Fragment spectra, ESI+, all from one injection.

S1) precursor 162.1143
162.1142/100.0 [precursor];
121.0499/1.2;
103.0965/1.0;
103.0402/31.7 [C4H7O3+ loss of C3H9N];
102.0930/23.1 [C5H12NO+ loss of C2H4O2];
85.0301/35.7 [C4H5O2+ loss of C3H11NO]
Result: Composition C7H16NO3+; not identified further. Class: Organonitrogen compounds. Confidence 1.00. Eluted at 0.3 min.

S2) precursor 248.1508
248.1473/20.8;
240.0423/3.9;
202.9847/4.3;
174.9861/6.2;
150.0569/6.3 [C8H8NO2+ loss of C3H14O3];
144.1036/5.8 [C7H14NO2+];
137.0472/13.6 [C4H9O5+];
136.0639/10.7;
124.0624/6.3;
123.0568/76.8;
118.0885/9.4 [C5H12NO2+];
106.0304/4.2 [C6H4NO+];
103.0390/5.2 [C4H7O3+];
100.1104/3.1;
98.9869/6.4;
97.0303/3.7;
96.0463/6.0 [C5H6NO+];
89.0219/3.4;
87.0472/4.5;
85.0303/100.0 [C4H5O2+];
84.0831/7.0 [C5H10N+];
80.0512/8.0 [C5H6N+]
Result: Fragments are those of a acylcarnitine. Mass fits CAR 4:0;O, C11H21NO5, as [M+H]+. Only the carbons, unsaturation and extra oxygens of the chain are known. Eluted at 0.4 min.

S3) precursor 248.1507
248.1516/17.2 [precursor];
189.0749/4.5;
154.0269/4.5;
149.0383/4.4;
144.1026/4.7 [C7H14NO2+];
137.0476/16.4 [C4H9O5+];
136.0626/20.5 [C4H10NO4+];
133.0368/4.8;
126.0212/3.5;
124.0542/4.6;
124.0385/3.4;
123.1218/4.7;
123.0581/84.9;
122.0754/4.0;
103.0397/8.6 [C4H7O3+];
97.0321/5.0;
95.0012/4.9;
87.0455/4.4 [C4H7O2+];
87.0087/7.5 [C3H3O3+];
86.0317/6.5;
85.0304/100.0 [C4H5O2+];
84.0820/10.1 [C5H10N+]
Result: CAR 4:0;O, C11H21NO5, [M+H]+; acylcarnitine by its class-specific fragments. The places of the oxygens and of any double bond are not determined. Eluted at 0.4 min.

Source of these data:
Organism: Mus musculus
Acquired on: maXis
Run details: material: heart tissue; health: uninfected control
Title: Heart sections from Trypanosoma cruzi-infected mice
